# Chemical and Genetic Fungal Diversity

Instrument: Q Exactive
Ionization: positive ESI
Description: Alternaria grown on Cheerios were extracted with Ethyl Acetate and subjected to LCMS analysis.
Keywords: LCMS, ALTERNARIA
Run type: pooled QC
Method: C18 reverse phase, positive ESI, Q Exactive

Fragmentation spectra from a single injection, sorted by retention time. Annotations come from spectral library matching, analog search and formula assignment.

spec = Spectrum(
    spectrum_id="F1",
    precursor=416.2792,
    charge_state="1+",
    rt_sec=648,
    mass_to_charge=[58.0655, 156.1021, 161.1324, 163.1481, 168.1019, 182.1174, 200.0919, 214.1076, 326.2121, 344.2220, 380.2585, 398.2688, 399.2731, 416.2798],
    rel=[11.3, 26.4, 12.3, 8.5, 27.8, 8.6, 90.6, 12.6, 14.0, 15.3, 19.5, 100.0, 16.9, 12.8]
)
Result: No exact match. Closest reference: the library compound, CCC(C)c1c(O)c(C(=O)C2C3C(C)CC(C)CC3C=CC2C2(C)OC2C)c(O)n1C ([M+H]+ 430.2952), shifted by -14.0157 (-CH2). So [M+H]+ of C25H37NO4. Suggests one CH2 fewer (demethylated form or lower homolog). The scaffold is a hypothesis.
Peaks:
- 156.1021 = C8H14NO2+
- 161.1324 = C12H17+
- 163.1481 = C12H19+
- 168.1019 = C9H14NO2+
- 182.1174 = C10H16NO2+
- 200.0919 = C9H14NO4+
- 214.1076 = C10H16NO4+
- 326.2121 = C21H28NO2+ (loss of C4H10O2)
- 344.2220 = C21H30NO3+ (loss of C4H8O)
- 380.2585 = C25H34NO2+ (loss of 2 H2O)
- 398.2688 = C25H36NO3+ (loss of H2O)
- 416.2798 = C25H38NO4+ (precursor)

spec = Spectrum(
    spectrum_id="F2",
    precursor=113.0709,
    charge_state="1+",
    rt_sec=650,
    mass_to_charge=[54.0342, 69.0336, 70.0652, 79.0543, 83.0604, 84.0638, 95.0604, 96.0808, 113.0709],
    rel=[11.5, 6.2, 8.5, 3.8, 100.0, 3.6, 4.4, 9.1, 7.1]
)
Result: Likely formula C5H8N2O ([M+H]+, ion C5H9N2O+). Confidence 0.92.
Candidates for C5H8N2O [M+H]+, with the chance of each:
- 2H-pyrimidin-1-ylmethanol, OCN1C=CC=NC1 (0.28)
- something else (0.72)
Peaks:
- 54.0342 = C3H4N+ (loss of C2H5NO)
- 69.0336 = C4H5O+ (loss of CH4N2)
- 70.0652 = C4H8N+ (loss of HNCO)
- 83.0604 = C4H7N2+ (loss of CH2O)
- 95.0604 = C5H7N2+ (loss of H2O)
- 113.0709 = C5H9N2O+ (precursor)

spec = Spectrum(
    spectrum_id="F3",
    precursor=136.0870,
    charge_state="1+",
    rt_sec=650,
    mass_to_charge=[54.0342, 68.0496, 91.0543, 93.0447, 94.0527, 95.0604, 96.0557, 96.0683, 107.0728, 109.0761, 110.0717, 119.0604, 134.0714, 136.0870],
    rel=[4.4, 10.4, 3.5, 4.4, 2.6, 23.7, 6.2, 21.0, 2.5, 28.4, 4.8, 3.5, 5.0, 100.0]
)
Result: Composition C7H10N3+; not identified further. Confidence 1.00.
Peaks:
- 54.0342 = C3H4N+ (loss of C4H6N2)
- 68.0496 = C4H6N+ (loss of C3H4N2)
- 93.0447 = C5H5N2+ (loss of C2H5N)
- 95.0604 = C5H7N2+ (loss of C2H3N)
- 96.0557 = C4H6N3+ (loss of C3H4)
- 109.0761 = C6H9N2+ (loss of HCN)
- 110.0717 = C5H8N3+ (loss of C2H2)
- 119.0604 = C7H7N2+ (loss of NH3)
- 136.0870 = C7H10N3+ (precursor)

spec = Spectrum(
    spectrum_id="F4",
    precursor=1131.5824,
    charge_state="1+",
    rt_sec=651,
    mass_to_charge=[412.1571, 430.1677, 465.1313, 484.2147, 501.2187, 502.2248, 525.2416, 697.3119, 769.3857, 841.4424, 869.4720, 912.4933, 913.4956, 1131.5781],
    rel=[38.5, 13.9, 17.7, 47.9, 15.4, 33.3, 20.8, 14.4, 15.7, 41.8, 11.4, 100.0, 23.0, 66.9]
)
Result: Unknown.

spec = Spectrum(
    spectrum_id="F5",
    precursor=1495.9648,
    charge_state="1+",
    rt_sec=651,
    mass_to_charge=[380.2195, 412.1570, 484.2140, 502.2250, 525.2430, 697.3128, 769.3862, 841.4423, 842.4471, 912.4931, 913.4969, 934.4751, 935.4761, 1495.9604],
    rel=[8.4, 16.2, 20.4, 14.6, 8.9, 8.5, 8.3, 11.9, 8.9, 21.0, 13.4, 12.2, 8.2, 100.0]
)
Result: Unknown.

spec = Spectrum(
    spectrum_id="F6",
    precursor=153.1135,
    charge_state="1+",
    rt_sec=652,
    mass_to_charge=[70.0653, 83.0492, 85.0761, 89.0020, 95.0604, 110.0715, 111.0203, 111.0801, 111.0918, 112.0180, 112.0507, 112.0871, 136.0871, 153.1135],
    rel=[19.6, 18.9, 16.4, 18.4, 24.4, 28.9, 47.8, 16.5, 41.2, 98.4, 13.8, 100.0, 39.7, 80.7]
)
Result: Composition C7H13N4+; not identified further. Confidence 0.97.
Peaks:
- 70.0653 = C4H8N+ (loss of C3H5N3)
- 85.0761 = C4H9N2+ (loss of C3H4N2)
- 95.0604 = C5H7N2+ (loss of C2H6N2)
- 110.0715 = C5H8N3+ (loss of C2H5N)
- 111.0918 = C6H11N2+ (loss of CH2N2)
- 112.0871 = C5H10N3+ (loss of C2H3N)
- 136.0871 = C7H10N3+ (loss of NH3)
- 153.1135 = C7H13N4+ (precursor)

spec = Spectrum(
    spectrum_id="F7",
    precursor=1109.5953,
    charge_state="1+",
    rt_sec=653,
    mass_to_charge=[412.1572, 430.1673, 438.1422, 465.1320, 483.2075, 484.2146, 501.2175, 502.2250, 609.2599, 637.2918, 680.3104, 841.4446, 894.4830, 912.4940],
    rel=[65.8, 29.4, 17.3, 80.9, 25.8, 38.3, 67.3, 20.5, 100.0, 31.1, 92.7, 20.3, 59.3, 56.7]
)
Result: Unassigned.

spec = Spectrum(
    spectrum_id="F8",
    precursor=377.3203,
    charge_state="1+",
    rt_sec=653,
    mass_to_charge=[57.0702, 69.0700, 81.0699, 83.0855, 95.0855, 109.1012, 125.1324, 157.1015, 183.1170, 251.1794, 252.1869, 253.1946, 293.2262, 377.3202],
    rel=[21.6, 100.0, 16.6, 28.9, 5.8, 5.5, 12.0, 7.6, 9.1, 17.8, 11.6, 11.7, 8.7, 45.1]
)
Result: Composition C28H41+; not identified further. Likely class: Steroids and steroid derivatives. Confidence 1.00.
Peaks:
- 57.0702 = C4H9+
- 69.0700 = C5H9+
- 81.0699 = C6H9+
- 83.0855 = C6H11+
- 95.0855 = C7H11+
- 109.1012 = C8H13+
- 125.1324 = C9H17+
- 157.1015 = C12H13+
- 183.1170 = C14H15+
- 251.1794 = C19H23+
- 252.1869 = C19H24+•
- 253.1946 = C19H25+
- 293.2262 = C22H29+ (loss of C6H12)
- 377.3202 = C28H41+ (precursor)

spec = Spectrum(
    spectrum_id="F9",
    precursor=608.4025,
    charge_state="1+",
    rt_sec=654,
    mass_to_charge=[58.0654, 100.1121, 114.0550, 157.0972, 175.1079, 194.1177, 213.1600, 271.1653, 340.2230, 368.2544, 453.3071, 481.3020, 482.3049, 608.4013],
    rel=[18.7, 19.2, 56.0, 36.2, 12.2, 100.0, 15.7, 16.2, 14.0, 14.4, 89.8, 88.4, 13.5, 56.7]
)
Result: Likely formula C31H53N5O7 ([M+H]+, ion C31H54N5O7+). Likely class: Peptidomimetics. Confidence 1.00.
Candidates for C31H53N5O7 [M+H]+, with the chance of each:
- CCC(C)C1NC(=O)C2CCCN2C(=O)C(C(C)CC)OC(=O)CCNC(=O)C(C)N(C)C(=O)C(C(C)CC)N(C)C1=O (0.07)
- CCC(C)C1N=C(O)C2CCCN2C(=O)C(CC(C)C)OC(=O)CCN=C(O)C(C)N(C)C(=O)C(C(C)CC)N(C)C1=O (0.06)
- something else (0.87)
Peaks:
- 58.0654 = C3H8N+
- 100.1121 = C6H14N+
- 114.0550 = C5H8NO2+
- 157.0972 = C7H13N2O2+
- 175.1079 = C7H15N2O3+
- 194.1177 = C11H16NO2+
- 213.1600 = C11H21N2O2+
- 271.1653 = C13H23N2O4+
- 340.2230 = C17H30N3O4+
- 368.2544 = C19H34N3O4+
- 453.3071 = C23H41N4O5+
- 481.3020 = C24H41N4O6+
- 608.4013 = C31H54N5O7+ (precursor)

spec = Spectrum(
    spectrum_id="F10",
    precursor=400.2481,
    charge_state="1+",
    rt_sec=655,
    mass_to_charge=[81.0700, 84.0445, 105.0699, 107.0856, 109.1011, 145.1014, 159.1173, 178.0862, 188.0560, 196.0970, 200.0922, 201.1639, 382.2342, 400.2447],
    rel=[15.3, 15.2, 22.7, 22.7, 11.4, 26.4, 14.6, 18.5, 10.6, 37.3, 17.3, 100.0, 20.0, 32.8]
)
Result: C24H33NO4, [M+H]+: Altersetin or an isomer (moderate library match). CC=CC=CC1C=CC2CC(C)CCC2C1(C)C(O)=C1C(=O)C(C(C)O)N=C1O Ambiguous: CC=CC=CC1C=CC2CC(C)CCC2C1(C)C(=O)c1c(O)[nH]c(C(C)O)c1O fits too. (Organoheterocyclic compounds / Pyrrolines).
Peaks:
- 81.0700 = C6H9+
- 84.0445 = C4H6NO+
- 105.0699 = C8H9+
- 107.0856 = C8H11+
- 109.1011 = C8H13+
- 145.1014 = C11H13+
- 159.1173 = C12H15+
- 178.0862 = C10H12NO2+
- 196.0970 = C10H14NO3+
- 201.1639 = C15H21+
- 400.2447 = C24H34NO4+ (precursor)

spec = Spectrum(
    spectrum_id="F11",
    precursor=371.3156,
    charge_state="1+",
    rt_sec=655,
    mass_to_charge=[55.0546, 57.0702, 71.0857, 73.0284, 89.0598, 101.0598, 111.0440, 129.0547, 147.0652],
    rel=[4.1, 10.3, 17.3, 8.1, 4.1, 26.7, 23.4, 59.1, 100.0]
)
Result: Level 2: Di(2-ethylhexyl) adipate | C22H42O4 | [M+H]+ | CCCCC(CC)COC(=O)CCCCC(=O)OCC(CC)CCCC.
Peaks:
- 55.0546 = C4H7+
- 57.0702 = C4H9+
- 71.0857 = C5H11+
- 101.0598 = C5H9O2+
- 111.0440 = C6H7O2+
- 129.0547 = C6H9O3+
- 147.0652 = C6H11O4+

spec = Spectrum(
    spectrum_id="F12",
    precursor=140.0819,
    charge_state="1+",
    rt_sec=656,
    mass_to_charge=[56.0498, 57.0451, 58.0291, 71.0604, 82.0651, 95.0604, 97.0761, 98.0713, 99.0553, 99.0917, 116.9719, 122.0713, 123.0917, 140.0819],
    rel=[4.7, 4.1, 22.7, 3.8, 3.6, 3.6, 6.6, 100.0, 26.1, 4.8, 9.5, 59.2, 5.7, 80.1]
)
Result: Composition C6H10N3O+; not identified further. Confidence 0.99.
Peaks:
- 56.0498 = C3H6N+ (loss of C3H4N2O)
- 57.0451 = C2H5N2+ (loss of C4H5NO)
- 58.0291 = C2H4NO+ (loss of C4H6N2)
- 97.0761 = C5H9N2+ (loss of HNCO)
- 98.0713 = C4H8N3+ (loss of C2H2O)
- 99.0553 = C4H7N2O+ (loss of C2H3N)
- 122.0713 = C6H8N3+ (loss of H2O)
- 140.0819 = C6H10N3O+ (precursor)

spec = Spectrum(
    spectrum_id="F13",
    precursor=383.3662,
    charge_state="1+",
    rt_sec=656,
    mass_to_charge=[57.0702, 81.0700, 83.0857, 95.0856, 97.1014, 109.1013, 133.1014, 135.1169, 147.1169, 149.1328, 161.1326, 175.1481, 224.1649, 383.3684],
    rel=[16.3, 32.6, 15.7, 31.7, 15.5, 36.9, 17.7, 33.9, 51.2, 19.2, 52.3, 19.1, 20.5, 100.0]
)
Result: Composition C28H47+; not identified further. Confidence 1.00.
Candidates, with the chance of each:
- Campesterol, CC(C)C(C)CCC(C)C1CCC2C3CC=C4CC(O)CCC4(C)C3CCC12C as [M+H-H2O]+ (0.26)
- 6alpha-hydroxycampestanol, CC(C)C(C)CCC(C)C1CCC2C3CC(O)C4CC(O)CCC4(C)C3CCC12C as [M+H-2H2O]+ (0.04)
- something else (0.70)
Peaks:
- 57.0702 = C4H9+
- 81.0700 = C6H9+
- 83.0857 = C6H11+
- 95.0856 = C7H11+
- 97.1014 = C7H13+
- 109.1013 = C8H13+
- 133.1014 = C10H13+
- 135.1169 = C10H15+
- 147.1169 = C11H15+
- 149.1328 = C11H17+
- 161.1326 = C12H17+
- 175.1481 = C13H19+
- 383.3684 = C28H47+ (precursor)

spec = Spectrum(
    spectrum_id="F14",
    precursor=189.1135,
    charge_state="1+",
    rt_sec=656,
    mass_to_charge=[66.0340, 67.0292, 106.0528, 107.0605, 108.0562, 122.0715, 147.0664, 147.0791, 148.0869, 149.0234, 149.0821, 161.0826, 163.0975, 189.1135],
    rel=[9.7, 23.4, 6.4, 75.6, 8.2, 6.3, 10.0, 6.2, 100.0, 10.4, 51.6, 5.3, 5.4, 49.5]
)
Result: Composition C10H13N4+; not identified further. Confidence 0.97.
Peaks:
- 66.0340 = C4H4N+
- 67.0292 = C3H3N2+
- 107.0605 = C6H7N2+ (loss of C4H6N2)
- 108.0562 = C5H6N3+ (loss of C5H7N)
- 122.0715 = C6H8N3+ (loss of C4H5N)
- 147.0664 = C7H7N4+ (loss of C3H6)
- 148.0869 = C8H10N3+ (loss of C2H3N)
- 149.0821 = C7H9N4+ (loss of C3H4)
- 161.0826 = C8H9N4+ (loss of C2H4)
- 163.0975 = C8H11N4+ (loss of C2H2)
- 189.1135 = C10H13N4+ (precursor)

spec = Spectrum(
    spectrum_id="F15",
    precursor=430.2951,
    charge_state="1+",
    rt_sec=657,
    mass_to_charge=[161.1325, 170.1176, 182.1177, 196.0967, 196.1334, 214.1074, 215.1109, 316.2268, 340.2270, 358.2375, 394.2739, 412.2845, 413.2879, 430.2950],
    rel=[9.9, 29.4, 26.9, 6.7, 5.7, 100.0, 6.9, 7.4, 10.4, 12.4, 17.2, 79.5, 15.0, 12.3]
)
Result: Level 2: C26H39NO4 | [M+H]+ | CCC(C)c1c(O)c(C(=O)C2C3C(C)CC(C)CC3C=CC2C2(C)OC2C)c(O)n1C.
Peaks:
- 161.1325 = C12H17+
- 170.1176 = C9H16NO2+
- 182.1177 = C10H16NO2+
- 196.0967 = C10H14NO3+
- 196.1334 = C11H18NO2+
- 214.1074 = C10H16NO4+
- 316.2268 = C20H30NO2+
- 340.2270 = C22H30NO2+ (loss of C4H10O2)
- 358.2375 = C22H32NO3+ (loss of C4H8O)
- 394.2739 = C26H36NO2+ (loss of 2 H2O)
- 412.2845 = C26H38NO3+ (loss of H2O)
- 430.2950 = C26H40NO4+ (precursor)

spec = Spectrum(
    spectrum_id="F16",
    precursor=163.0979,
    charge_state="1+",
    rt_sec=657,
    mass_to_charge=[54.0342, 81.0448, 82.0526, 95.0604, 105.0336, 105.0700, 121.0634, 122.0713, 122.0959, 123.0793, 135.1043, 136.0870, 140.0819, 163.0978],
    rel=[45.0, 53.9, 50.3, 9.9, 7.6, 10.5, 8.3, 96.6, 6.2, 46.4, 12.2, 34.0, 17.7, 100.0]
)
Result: Composition C8H11N4+; not identified further. Confidence 1.00.
Peaks:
- 54.0342 = C3H4N+
- 81.0448 = C4H5N2+ (loss of C4H6N2)
- 95.0604 = C5H7N2+ (loss of C3H4N2)
- 122.0713 = C6H8N3+ (loss of C2H3N)
- 123.0793 = C6H9N3+•
- 136.0870 = C7H10N3+ (loss of HCN)
- 163.0978 = C8H11N4+ (precursor)

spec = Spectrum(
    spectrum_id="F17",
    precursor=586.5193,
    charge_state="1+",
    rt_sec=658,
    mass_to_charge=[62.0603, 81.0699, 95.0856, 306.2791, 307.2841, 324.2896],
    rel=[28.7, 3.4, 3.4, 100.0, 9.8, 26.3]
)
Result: Likely formula C38H67NO3 ([M+H]+, ion C38H68NO3+). Likely class: Fatty Acyls. Confidence 0.92.
Candidates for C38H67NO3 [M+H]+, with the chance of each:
- CCCCCC=CCC=CCCCCCCCC(=O)NCCOC(=O)CCCCCCCC=CCC=CCCCCC (in silico) (0.17)
- CCCCCC=CCC=CCCCCCCCC(=O)N(CCO)C(=O)CCCCCCCC=CCC=CCCCCC (0.14)
- something else (0.69)
Peaks:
- 62.0603 = C2H8NO+
- 306.2791 = C20H36NO+
- 324.2896 = C20H38NO2+

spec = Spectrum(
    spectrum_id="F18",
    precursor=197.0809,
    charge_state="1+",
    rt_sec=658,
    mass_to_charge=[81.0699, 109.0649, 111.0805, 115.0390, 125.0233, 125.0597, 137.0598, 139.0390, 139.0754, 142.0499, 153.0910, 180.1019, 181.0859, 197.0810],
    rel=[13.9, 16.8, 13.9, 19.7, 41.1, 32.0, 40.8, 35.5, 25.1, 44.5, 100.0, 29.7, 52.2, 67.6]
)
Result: Composition C10H13O4+; not identified further. Confidence 0.99.
Peaks:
- 81.0699 = C6H9+
- 109.0649 = C7H9O+ (loss of C3H4O3)
- 111.0805 = C7H11O+ (loss of C3H2O3)
- 115.0390 = C5H7O3+ (loss of C5H6O)
- 125.0233 = C6H5O3+ (loss of C4H8O)
- 125.0597 = C7H9O2+ (loss of C3H4O2)
- 137.0598 = C8H9O2+ (loss of C2H4O2)
- 139.0390 = C7H7O3+ (loss of C3H6O)
- 139.0754 = C8H11O2+ (loss of C2H2O2)
- 153.0910 = C9H13O2+ (loss of CO2)
- 197.0810 = C10H13O4+ (precursor)

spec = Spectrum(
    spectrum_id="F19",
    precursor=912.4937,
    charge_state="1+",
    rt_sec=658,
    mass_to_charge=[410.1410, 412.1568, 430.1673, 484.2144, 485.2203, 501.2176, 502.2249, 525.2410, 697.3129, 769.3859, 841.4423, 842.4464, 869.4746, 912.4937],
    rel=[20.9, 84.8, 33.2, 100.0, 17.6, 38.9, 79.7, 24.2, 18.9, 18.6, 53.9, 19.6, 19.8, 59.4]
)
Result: Unassigned.

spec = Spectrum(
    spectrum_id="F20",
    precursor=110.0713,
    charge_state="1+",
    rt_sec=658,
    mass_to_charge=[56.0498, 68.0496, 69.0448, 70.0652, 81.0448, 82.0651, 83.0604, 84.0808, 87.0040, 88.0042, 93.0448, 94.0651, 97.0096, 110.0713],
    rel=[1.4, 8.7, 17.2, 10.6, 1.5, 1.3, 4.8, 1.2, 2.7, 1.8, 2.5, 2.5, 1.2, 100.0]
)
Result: Composition C5H8N3+; not identified further. Confidence 1.00.
Peaks:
- 56.0498 = C3H6N+ (loss of C2H2N2)
- 68.0496 = C4H6N+ (loss of CH2N2)
- 69.0448 = C3H5N2+ (loss of C2H3N)
- 70.0652 = C4H8N+ (loss of CN2)
- 81.0448 = C4H5N2+ (loss of CH3N)
- 83.0604 = C4H7N2+ (loss of HCN)
- 93.0448 = C5H5N2+ (loss of NH3)
- 110.0713 = C5H8N3+ (precursor)
